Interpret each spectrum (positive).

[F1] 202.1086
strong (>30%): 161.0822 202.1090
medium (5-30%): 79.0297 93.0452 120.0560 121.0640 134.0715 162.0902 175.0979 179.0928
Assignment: Ion formula C10H12N5+; adduct and structure open. Confidence 0.99. Retention time: 13.0 min.
Peak formulas, by exact mass: 79.0297: C4H3N2+ (loss of C6H9N3); 93.0452: C5H5N2+ (loss of C5H7N3); 120.0560: C6H6N3+ (loss of C4H6N2); 134.0715: C7H8N3+ (loss of C3H4N2); 161.0822: C8H9N4+ (loss of C2H3N); 175.0979: C9H11N4+ (loss of HCN); 202.1090: precursor

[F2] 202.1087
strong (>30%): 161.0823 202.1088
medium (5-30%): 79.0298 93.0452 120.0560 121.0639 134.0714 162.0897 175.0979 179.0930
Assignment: Ion formula C10H12N5+; adduct and structure open. Confidence 0.99. Retention time: 12.8 min.
Peak formulas, by exact mass: 79.0298: C4H3N2+ (loss of C6H9N3); 93.0452: C5H5N2+ (loss of C5H7N3); 120.0560: C6H6N3+ (loss of C4H6N2); 134.0714: C7H8N3+ (loss of C3H4N2); 161.0823: C8H9N4+ (loss of C2H3N); 175.0979: C9H11N4+ (loss of HCN); 202.1088: precursor

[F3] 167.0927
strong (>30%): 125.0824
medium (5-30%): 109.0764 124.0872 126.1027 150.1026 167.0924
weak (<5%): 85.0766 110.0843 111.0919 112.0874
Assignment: Ion C7H11N4O+, likely [M+H]+ of C7H10N4O; structure open. Likely class: Organonitrogen compounds. Confidence 0.93. Retention time: 12.9 min.
Chance of each structure for C7H10N4O [M+H]+: CC(=O)Nc1nc(C)nc(C)n1 (in silico) (0.06); CC(=O)Nc1nnc(C)c(C)n1 (in silico) (0.05); N-[6-(methylamino)pyrimidin-4-yl]acetamide, CNc1cc(NC(C)=O)ncn1 (0.04); none of these (0.85)
Peak formulas, by exact mass: 109.0764: C6H9N2+ (loss of CH2N2O); 111.0919: C6H11N2+ (loss of CN2O); 112.0874: C5H10N3+ (loss of C2HNO); 124.0872: C6H10N3+ (loss of HNCO); 125.0824: C5H9N4+ (loss of C2H2O); 167.0924: precursor

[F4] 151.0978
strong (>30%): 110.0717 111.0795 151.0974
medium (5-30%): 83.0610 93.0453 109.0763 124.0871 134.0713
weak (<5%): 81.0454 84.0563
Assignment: Ion formula C7H11N4+; adduct and structure open. Confidence 0.99. Retention time: 13.0 min.
Peak formulas, by exact mass: 81.0454: C4H5N2+ (loss of C3H6N2); 83.0610: C4H7N2+ (loss of C3H4N2); 84.0563: C3H6N3+ (loss of C4H5N); 93.0453: C5H5N2+ (loss of C2H6N2); 109.0763: C6H9N2+ (loss of CH2N2); 110.0717: C5H8N3+ (loss of C2H3N); 124.0871: C6H10N3+ (loss of HCN); 134.0713: C7H8N3+ (loss of NH3); 151.0974: precursor

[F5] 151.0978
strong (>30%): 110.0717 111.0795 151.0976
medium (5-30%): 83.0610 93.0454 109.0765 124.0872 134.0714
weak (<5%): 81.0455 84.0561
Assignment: Ion formula C7H11N4+; adduct and structure open. Confidence 0.99. Retention time: 12.9 min.
Peak formulas, by exact mass: 81.0455: C4H5N2+ (loss of C3H6N2); 83.0610: C4H7N2+ (loss of C3H4N2); 84.0561: C3H6N3+ (loss of C4H5N); 93.0454: C5H5N2+ (loss of C2H6N2); 109.0765: C6H9N2+ (loss of CH2N2); 110.0717: C5H8N3+ (loss of C2H3N); 124.0872: C6H10N3+ (loss of HCN); 134.0714: C7H8N3+ (loss of NH3); 151.0976: precursor

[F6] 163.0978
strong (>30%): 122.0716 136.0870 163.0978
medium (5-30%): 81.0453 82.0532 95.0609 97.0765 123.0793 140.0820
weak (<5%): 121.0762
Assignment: Ion formula C8H11N4+; adduct and structure open. Confidence 1.00. Retention time: 13.0 min.
Peak formulas, by exact mass: 81.0453: C4H5N2+ (loss of C4H6N2); 95.0609: C5H7N2+ (loss of C3H4N2); 97.0765: C5H9N2+ (loss of C3H2N2); 121.0762: C7H9N2+ (loss of CH2N2); 122.0716: C6H8N3+ (loss of C2H3N); 123.0793: C6H9N3+•; 136.0870: C7H10N3+ (loss of HCN); 163.0978: precursor

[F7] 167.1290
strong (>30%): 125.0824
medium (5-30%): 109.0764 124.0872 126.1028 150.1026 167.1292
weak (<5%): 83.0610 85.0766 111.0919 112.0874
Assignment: Ion C8H15N4+, likely [M+H]+ of C8H14N4; structure open. Confidence 0.89. Retention time: 12.9 min.
Peak formulas, by exact mass: 83.0610: C4H7N2+ (loss of C4H8N2); 85.0766: C4H9N2+ (loss of C4H6N2); 109.0764: C6H9N2+ (loss of C2H6N2); 111.0919: C6H11N2+ (loss of C2H4N2); 124.0872: C6H10N3+ (loss of C2H5N); 125.0824: C5H9N4+ (loss of C3H6); 126.1028: C6H12N3+ (loss of C2H3N); 150.1026: C8H12N3+ (loss of NH3); 167.1292: precursor

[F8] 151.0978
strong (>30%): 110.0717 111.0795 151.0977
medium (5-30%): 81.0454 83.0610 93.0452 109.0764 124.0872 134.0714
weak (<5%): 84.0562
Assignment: Ion formula C7H11N4+; adduct and structure open. Confidence 0.99. Retention time: 12.8 min.
Peak formulas, by exact mass: 81.0454: C4H5N2+ (loss of C3H6N2); 83.0610: C4H7N2+ (loss of C3H4N2); 84.0562: C3H6N3+ (loss of C4H5N); 93.0452: C5H5N2+ (loss of C2H6N2); 109.0764: C6H9N2+ (loss of CH2N2); 110.0717: C5H8N3+ (loss of C2H3N); 124.0872: C6H10N3+ (loss of HCN); 134.0714: C7H8N3+ (loss of NH3); 151.0977: precursor

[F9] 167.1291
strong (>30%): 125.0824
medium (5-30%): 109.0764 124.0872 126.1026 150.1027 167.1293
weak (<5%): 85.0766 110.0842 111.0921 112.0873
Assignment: Ion C8H15N4+, likely [M+H]+ of C8H14N4; structure open. Confidence 0.89. Retention time: 12.7 min.
Peak formulas, by exact mass: 109.0764: C6H9N2+ (loss of C2H6N2); 111.0921: C6H11N2+ (loss of C2H4N2); 124.0872: C6H10N3+ (loss of C2H5N); 125.0824: C5H9N4+ (loss of C3H6); 126.1026: C6H12N3+ (loss of C2H3N); 150.1027: C8H12N3+ (loss of NH3); 167.1293: precursor

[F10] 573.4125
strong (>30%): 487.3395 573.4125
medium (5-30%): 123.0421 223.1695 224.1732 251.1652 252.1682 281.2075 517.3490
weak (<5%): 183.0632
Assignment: Unknown. Retention time: 12.9 min.

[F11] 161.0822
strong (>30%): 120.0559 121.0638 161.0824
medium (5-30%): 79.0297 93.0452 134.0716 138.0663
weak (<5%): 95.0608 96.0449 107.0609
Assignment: Ion formula C8H9N4+; adduct and structure open. Confidence 1.00. Retention time: 12.9 min.
Peak formulas, by exact mass: 79.0297: C4H3N2+ (loss of C4H6N2); 93.0452: C5H5N2+ (loss of C3H4N2); 95.0608: C5H7N2+ (loss of C3H2N2); 107.0609: C6H7N2+ (loss of C2H2N2); 120.0559: C6H6N3+ (loss of C2H3N); 121.0638: C6H7N3+•; 134.0716: C7H8N3+ (loss of HCN); 161.0824: precursor

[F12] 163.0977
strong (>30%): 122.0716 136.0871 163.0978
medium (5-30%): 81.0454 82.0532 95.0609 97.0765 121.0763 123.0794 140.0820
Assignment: Ion formula C8H11N4+; adduct and structure open. Confidence 1.00. Retention time: 12.9 min.
Peak formulas, by exact mass: 81.0454: C4H5N2+ (loss of C4H6N2); 95.0609: C5H7N2+ (loss of C3H4N2); 97.0765: C5H9N2+ (loss of C3H2N2); 121.0763: C7H9N2+ (loss of CH2N2); 122.0716: C6H8N3+ (loss of C2H3N); 123.0794: C6H9N3+•; 136.0871: C7H10N3+ (loss of HCN); 163.0978: precursor

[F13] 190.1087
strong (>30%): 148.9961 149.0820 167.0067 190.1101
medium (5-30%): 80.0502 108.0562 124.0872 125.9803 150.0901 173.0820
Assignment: Ion formula C9H12N5+; adduct and structure open. Confidence 0.99. Retention time: 12.8 min.
Peak formulas, by exact mass: 80.0502: C5H6N+ (loss of C4H6N4); 108.0562: C5H6N3+ (loss of C4H6N2); 124.0872: C6H10N3+ (loss of C3H2N2); 149.0820: C7H9N4+ (loss of C2H3N); 150.0901: C7H10N4+•; 173.0820: C9H9N4+ (loss of NH3); 190.1101: precursor

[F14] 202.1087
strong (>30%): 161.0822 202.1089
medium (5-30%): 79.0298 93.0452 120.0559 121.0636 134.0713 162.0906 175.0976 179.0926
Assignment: Ion formula C10H12N5+; adduct and structure open. Confidence 0.99. Retention time: 12.7 min.
Peak formulas, by exact mass: 79.0298: C4H3N2+ (loss of C6H9N3); 93.0452: C5H5N2+ (loss of C5H7N3); 120.0559: C6H6N3+ (loss of C4H6N2); 134.0713: C7H8N3+ (loss of C3H4N2); 161.0822: C8H9N4+ (loss of C2H3N); 175.0976: C9H11N4+ (loss of HCN); 202.1089: precursor

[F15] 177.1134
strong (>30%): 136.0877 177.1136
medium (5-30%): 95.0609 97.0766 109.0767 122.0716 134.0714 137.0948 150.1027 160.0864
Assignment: Ion formula C9H13N4+; adduct and structure open. Confidence 1.00. Retention time: 12.8 min.
Peak formulas, by exact mass: 95.0609: C5H7N2+ (loss of C4H6N2); 97.0766: C5H9N2+ (loss of C4H4N2); 109.0767: C6H9N2+ (loss of C3H4N2); 122.0716: C6H8N3+ (loss of C3H5N); 134.0714: C7H8N3+ (loss of C2H5N); 136.0877: C7H10N3+ (loss of C2H3N); 137.0948: C7H11N3+•; 150.1027: C8H12N3+ (loss of HCN); 160.0864: C9H10N3+ (loss of NH3); 177.1136: precursor

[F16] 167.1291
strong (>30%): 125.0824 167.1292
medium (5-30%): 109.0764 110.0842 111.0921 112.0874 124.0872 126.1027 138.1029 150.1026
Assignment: Ion C8H15N4+, likely [M+H]+ of C8H14N4; structure open. Confidence 0.89. Retention time: 12.8 min.
Peak formulas, by exact mass: 109.0764: C6H9N2+ (loss of C2H6N2); 111.0921: C6H11N2+ (loss of C2H4N2); 112.0874: C5H10N3+ (loss of C3H5N); 124.0872: C6H10N3+ (loss of C2H5N); 125.0824: C5H9N4+ (loss of C3H6); 126.1027: C6H12N3+ (loss of C2H3N); 138.1029: C7H12N3+ (loss of CH3N); 150.1026: C8H12N3+ (loss of NH3); 167.1292: precursor

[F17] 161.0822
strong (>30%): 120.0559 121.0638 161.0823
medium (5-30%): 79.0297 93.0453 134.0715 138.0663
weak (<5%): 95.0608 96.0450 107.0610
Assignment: Ion formula C8H9N4+; adduct and structure open. Confidence 1.00. Retention time: 12.8 min.
Peak formulas, by exact mass: 79.0297: C4H3N2+ (loss of C4H6N2); 93.0453: C5H5N2+ (loss of C3H4N2); 95.0608: C5H7N2+ (loss of C3H2N2); 107.0610: C6H7N2+ (loss of C2H2N2); 120.0559: C6H6N3+ (loss of C2H3N); 121.0638: C6H7N3+•; 134.0715: C7H8N3+ (loss of HCN); 161.0823: precursor

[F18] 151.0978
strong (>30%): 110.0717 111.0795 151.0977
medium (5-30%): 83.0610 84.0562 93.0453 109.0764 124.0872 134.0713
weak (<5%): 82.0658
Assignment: Ion formula C7H11N4+; adduct and structure open. Confidence 0.99. Retention time: 12.7 min.
Peak formulas, by exact mass: 82.0658: C5H8N+ (loss of C2H3N3); 83.0610: C4H7N2+ (loss of C3H4N2); 84.0562: C3H6N3+ (loss of C4H5N); 93.0453: C5H5N2+ (loss of C2H6N2); 109.0764: C6H9N2+ (loss of CH2N2); 110.0717: C5H8N3+ (loss of C2H3N); 124.0872: C6H10N3+ (loss of HCN); 134.0713: C7H8N3+ (loss of NH3); 151.0977: precursor

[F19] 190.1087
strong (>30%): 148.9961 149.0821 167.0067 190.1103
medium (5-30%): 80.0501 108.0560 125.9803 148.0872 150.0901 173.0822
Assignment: Ion formula C9H12N5+; adduct and structure open. Confidence 0.99. Retention time: 12.7 min.
Peak formulas, by exact mass: 80.0501: C5H6N+ (loss of C4H6N4); 108.0560: C5H6N3+ (loss of C4H6N2); 148.0872: C8H10N3+ (loss of CH2N2); 149.0821: C7H9N4+ (loss of C2H3N); 150.0901: C7H10N4+•; 173.0822: C9H9N4+ (loss of NH3); 190.1103: precursor

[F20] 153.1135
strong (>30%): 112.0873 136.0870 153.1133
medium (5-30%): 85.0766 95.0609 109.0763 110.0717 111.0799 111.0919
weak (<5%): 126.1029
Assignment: Ion formula C7H13N4+; adduct and structure open. Confidence 1.00. Retention time: 12.9 min.
Peak formulas, by exact mass: 85.0766: C4H9N2+ (loss of C3H4N2); 95.0609: C5H7N2+ (loss of C2H6N2); 109.0763: C6H9N2+ (loss of CH4N2); 110.0717: C5H8N3+ (loss of C2H5N); 111.0919: C6H11N2+ (loss of CH2N2); 112.0873: C5H10N3+ (loss of C2H3N); 136.0870: C7H10N3+ (loss of NH3); 153.1133: precursor

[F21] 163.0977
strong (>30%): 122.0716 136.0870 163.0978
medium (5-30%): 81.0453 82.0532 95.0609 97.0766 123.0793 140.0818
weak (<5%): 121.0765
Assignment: Ion formula C8H11N4+; adduct and structure open. Confidence 1.00. Retention time: 12.8 min.
Peak formulas, by exact mass: 81.0453: C4H5N2+ (loss of C4H6N2); 95.0609: C5H7N2+ (loss of C3H4N2); 97.0766: C5H9N2+ (loss of C3H2N2); 121.0765: C7H9N2+ (loss of CH2N2); 122.0716: C6H8N3+ (loss of C2H3N); 123.0793: C6H9N3+•; 136.0870: C7H10N3+ (loss of HCN); 163.0978: precursor

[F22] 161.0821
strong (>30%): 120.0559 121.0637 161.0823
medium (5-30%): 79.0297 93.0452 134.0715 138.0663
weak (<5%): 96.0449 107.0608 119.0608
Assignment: Ion formula C8H9N4+; adduct and structure open. Confidence 1.00. Retention time: 12.9 min.
Peak formulas, by exact mass: 79.0297: C4H3N2+ (loss of C4H6N2); 93.0452: C5H5N2+ (loss of C3H4N2); 107.0608: C6H7N2+ (loss of C2H2N2); 119.0608: C7H7N2+ (loss of CH2N2); 120.0559: C6H6N3+ (loss of C2H3N); 121.0637: C6H7N3+•; 134.0715: C7H8N3+ (loss of HCN); 161.0823: precursor

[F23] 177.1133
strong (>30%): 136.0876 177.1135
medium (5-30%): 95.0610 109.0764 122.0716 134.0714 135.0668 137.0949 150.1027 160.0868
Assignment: Ion formula C9H13N4+; adduct and structure open. Confidence 1.00. Retention time: 12.7 min.
Peak formulas, by exact mass: 95.0610: C5H7N2+ (loss of C4H6N2); 109.0764: C6H9N2+ (loss of C3H4N2); 122.0716: C6H8N3+ (loss of C3H5N); 134.0714: C7H8N3+ (loss of C2H5N); 135.0668: C6H7N4+ (loss of C3H6); 136.0876: C7H10N3+ (loss of C2H3N); 137.0949: C7H11N3+•; 150.1027: C8H12N3+ (loss of HCN); 160.0868: C9H10N3+ (loss of NH3); 177.1135: precursor

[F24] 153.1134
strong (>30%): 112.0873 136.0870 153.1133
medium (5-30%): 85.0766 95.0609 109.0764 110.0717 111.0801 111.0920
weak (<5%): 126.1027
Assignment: Ion formula C7H13N4+; adduct and structure open. Confidence 1.00. Retention time: 12.8 min.
Peak formulas, by exact mass: 85.0766: C4H9N2+ (loss of C3H4N2); 95.0609: C5H7N2+ (loss of C2H6N2); 109.0764: C6H9N2+ (loss of CH4N2); 110.0717: C5H8N3+ (loss of C2H5N); 111.0920: C6H11N2+ (loss of CH2N2); 112.0873: C5H10N3+ (loss of C2H3N); 126.1027: C6H12N3+ (loss of HCN); 136.0870: C7H10N3+ (loss of NH3); 153.1133: precursor

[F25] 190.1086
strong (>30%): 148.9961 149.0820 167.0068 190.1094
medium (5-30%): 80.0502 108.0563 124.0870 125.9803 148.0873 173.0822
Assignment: Ion formula C9H12N5+; adduct and structure open. Confidence 0.99. Retention time: 13.0 min.
Peak formulas, by exact mass: 80.0502: C5H6N+ (loss of C4H6N4); 108.0563: C5H6N3+ (loss of C4H6N2); 124.0870: C6H10N3+ (loss of C3H2N2); 148.0873: C8H10N3+ (loss of CH2N2); 149.0820: C7H9N4+ (loss of C2H3N); 173.0822: C9H9N4+ (loss of NH3); 190.1094: precursor

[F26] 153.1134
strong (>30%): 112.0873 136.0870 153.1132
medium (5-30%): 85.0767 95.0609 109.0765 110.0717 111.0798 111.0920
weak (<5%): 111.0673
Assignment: Ion formula C7H13N4+; adduct and structure open. Confidence 1.00. Retention time: 13.0 min.
Peak formulas, by exact mass: 85.0767: C4H9N2+ (loss of C3H4N2); 95.0609: C5H7N2+ (loss of C2H6N2); 109.0765: C6H9N2+ (loss of CH4N2); 110.0717: C5H8N3+ (loss of C2H5N); 111.0673: C4H7N4+ (loss of C3H6); 111.0920: C6H11N2+ (loss of CH2N2); 112.0873: C5H10N3+ (loss of C2H3N); 136.0870: C7H10N3+ (loss of NH3); 153.1132: precursor

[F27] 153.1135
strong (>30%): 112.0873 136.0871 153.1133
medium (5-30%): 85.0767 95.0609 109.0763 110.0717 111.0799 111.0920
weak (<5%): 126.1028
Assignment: Ion formula C7H13N4+; adduct and structure open. Confidence 1.00. Retention time: 12.7 min.
Peak formulas, by exact mass: 85.0767: C4H9N2+ (loss of C3H4N2); 95.0609: C5H7N2+ (loss of C2H6N2); 109.0763: C6H9N2+ (loss of CH4N2); 110.0717: C5H8N3+ (loss of C2H5N); 111.0920: C6H11N2+ (loss of CH2N2); 112.0873: C5H10N3+ (loss of C2H3N); 126.1028: C6H12N3+ (loss of HCN); 136.0871: C7H10N3+ (loss of NH3); 153.1133: precursor

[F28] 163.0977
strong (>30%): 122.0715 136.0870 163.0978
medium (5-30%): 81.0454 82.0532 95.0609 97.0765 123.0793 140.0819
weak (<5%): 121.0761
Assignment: Ion formula C8H11N4+; adduct and structure open. Confidence 1.00. Retention time: 12.7 min.
Peak formulas, by exact mass: 81.0454: C4H5N2+ (loss of C4H6N2); 95.0609: C5H7N2+ (loss of C3H4N2); 97.0765: C5H9N2+ (loss of C3H2N2); 121.0761: C7H9N2+ (loss of CH2N2); 122.0715: C6H8N3+ (loss of C2H3N); 123.0793: C6H9N3+•; 136.0870: C7H10N3+ (loss of HCN); 163.0978: precursor

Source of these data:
Source given for the study: environmental samples
MS platform: Q Exactive
Study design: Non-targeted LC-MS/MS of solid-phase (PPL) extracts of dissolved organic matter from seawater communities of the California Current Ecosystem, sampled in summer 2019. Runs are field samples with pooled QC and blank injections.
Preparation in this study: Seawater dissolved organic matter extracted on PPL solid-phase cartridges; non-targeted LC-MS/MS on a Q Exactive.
Extract: PPL solid-phase extraction
Setting: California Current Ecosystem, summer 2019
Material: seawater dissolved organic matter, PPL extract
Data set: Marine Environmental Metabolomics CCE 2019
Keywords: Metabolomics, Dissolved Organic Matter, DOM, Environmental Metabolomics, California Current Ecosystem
